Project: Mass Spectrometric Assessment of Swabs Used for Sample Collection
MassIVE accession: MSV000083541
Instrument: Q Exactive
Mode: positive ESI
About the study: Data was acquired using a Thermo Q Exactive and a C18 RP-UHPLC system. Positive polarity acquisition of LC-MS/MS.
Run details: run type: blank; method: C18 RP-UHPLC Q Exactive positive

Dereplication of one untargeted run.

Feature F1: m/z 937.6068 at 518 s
strong (>30%): 87.0443 [C4H7O2+] 89.0598 [C4H9O2+] 133.0858 275.1094 937.6038 [precursor]
medium (5-30%): 67.0546 [C5H7+] 81.0701 [C6H9+] 93.0699 [C7H9+] 95.0856 [C7H11+] 119.0855 [C9H11+] 131.0860 [C10H11+] 133.1012 311.2950 [C20H39O2+] 312.2993
Call: Ion C46H90NaO17+, likely [M+Na]+ of C46H90O17; structure open. Class: Carboxylic acids and derivatives. This ion alone may not settle the call.

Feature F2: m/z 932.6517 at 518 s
strong (>30%): 311.2943 [C20H39O2+]
medium (5-30%): 87.0442 [C4H7O2+] 89.0598 [C4H9O2+] 103.0390 [C4H7O3+] 133.0860 312.2976
Call: Ion C46H94NO17+, likely [M+NH4]+ of C46H90O17; structure open. Class: Carboxylic acids and derivatives.
Possible structures for C46H90O17 [M+NH4]+ (probability): CCCCCCCCCCCCCCCCCC(=O)OCCOCCOCCOCCOCCOCCOCCOCCOCCOCCOCCOCCOCCOCC(=O)O (in silico) 0.19 | other 0.81

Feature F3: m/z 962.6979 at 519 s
strong (>30%): 311.2943 [C20H39O2+]
medium (5-30%): 87.0442 [C4H7O2+] 89.0598 [C4H9O2+] 133.0860 312.2976
Call: Ion C48H100NO17+, likely [M+NH4]+ of C48H96O17; structure open.
Possible structures for C48H96O17 [M+NH4]+ (probability): CCCCCCCCCCCCCCCCCC(=O)OCCOCCOCCOCCOCCOCCOCCOCCOCCOCCOCCOCCOCCOCCOCCO (in silico) 0.20 | other 0.80

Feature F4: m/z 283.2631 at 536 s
strong (>30%): 283.2631 [precursor]
medium (5-30%): 57.0704 [C4H9+] 71.0860 [C5H11+] 89.0598 133.0861 231.9000 236.8785
weak (<5%): 69.0703 [C5H9+] 83.0857 [C6H11+] 85.1014 [C6H13+] 95.0856 [C7H11+] 208.8842 241.8851 259.8949
Call: Ion formula C18H35O2+; adduct and structure open.

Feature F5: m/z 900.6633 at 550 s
strong (>30%): 171.1380 [C10H19O2+] 199.1693 [C12H23O2+] 227.2007 [C14H27O2+] 255.2319 [C16H31O2+]
medium (5-30%): 57.0703 [C4H9+] 256.2352
weak (<5%): 89.0598 [C4H9O2+] 172.1414
Call: Ion C46H94NO15+, likely [M+NH4]+ of C46H90O15; structure open. Class: Glycerolipids.
Possible structures for C46H90O15 [M+NH4]+ (probability): CCCCCCCCCCCC(=O)OCCOCCOCCOCCOCCOCCOCCOCCOCCOCCOCCOCCOC(=O)CCCCCCCCC 0.48 | CCCCCCCCCCCCCC(=O)OCCOCCOCCOCCOCCOCCOCCOCCOCCOCCOCCOCCOC(=O)CCCCCCC (in silico) 0.08 | other 0.44

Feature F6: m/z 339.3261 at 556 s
strong (>30%): 339.3258 [precursor]
medium (5-30%): 57.0704 [C4H9+] 69.0702 [C5H9+] 71.0859 [C5H11+] 81.0702 [C6H9+] 83.0857 [C6H11+] 85.1013 [C6H13+] 95.0857 [C7H11+] 97.1013 [C7H13+]
weak (<5%): 55.0548 [C4H7+] 67.0546 [C5H7+] 109.1013 [C8H13+] 111.1170 [C8H15+] 135.1171 [C10H15+]
Call: Best ion formula, uncertain: C22H43O2+.

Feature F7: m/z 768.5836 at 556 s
strong (>30%): 171.1380 [C10H19O2+] 199.1693 [C12H23O2+] 227.2007 [C14H27O2+] 255.2318 [C16H31O2+]
medium (5-30%): 57.0703 [C4H9+] 228.2043
weak (<5%): 172.1413 200.1728 256.2352
Call: Ion C40H82NO12+, likely [M+NH4]+ of C40H78O12; structure open. Class: Glycerolipids.
Possible structures for C40H78O12 [M+NH4]+ (probability): CCCCCCCCCCCC(=O)OCCOCCOCCOCCOCCOCCOCCOCCOCCOC(=O)CCCCCCCCC 0.44 | CCCCCCCCCCCCCC(=O)OCCOCCOCCOCCOCCOCCOCCOCCOCCOC(=O)CCCCCCC (in silico) 0.08 | other 0.48

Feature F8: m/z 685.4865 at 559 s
strong (>30%): 685.4872 [precursor]
medium (5-30%): 89.0598 227.2008 [C14H27O2+]
weak (<5%): 87.0443 [C4H7O2+] 133.0858 167.9192 171.1372 [C10H19O2+] 199.1700 [C12H23O2+] 255.2325 [C16H31O2+] 283.2639 [C18H35O2+] 340.3301 341.3331 485.3094 [C24H46NaO8+] 513.3484
Call: Ion C36H70NaO10+, likely [M+Na]+ of C36H70O10; structure open. This ion alone may not settle the call.

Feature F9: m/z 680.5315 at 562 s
strong (>30%): 171.1381 [C10H19O2+] 255.2320 [C16H31O2+]
medium (5-30%): 199.1694 [C12H23O2+] 227.2008 [C14H27O2+] 256.2354
weak (<5%): 57.0703 [C4H9+] 172.1414
Call: Ion C36H74NO10+, likely [M+NH4]+ of C36H70O10; structure open.
Possible structures for C36H70O10 [M+NH4]+ (probability): CCCCCCCCCCCCCC(=O)OCCOCCOCCOCCOCCOCCOCCOC(=O)CCCCCCC (in silico) 0.20 | other 0.80

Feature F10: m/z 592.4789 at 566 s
strong (>30%): 171.1381 [C10H19O2+] 199.1693 [C12H23O2+] 227.2009 [C14H27O2+] 255.2319 [C16H31O2+]
weak (<5%): 89.0600 311.2924
Call: Ion C32H66NO8+, likely [M+NH4]+ of C32H62O8; structure open. Class: Glycerolipids.
Possible structures for C32H62O8 [M+NH4]+ (probability): CCCCCCCCCCCCCC(=O)OCCOCCOCCOCCOCCOC(=O)CCCCCCC (in silico) 0.20 | CCCCCCCCCCCC(=O)OCCOCCOCCOCCOCCOC(=O)CCCCCCCCC 0.04 | other 0.76
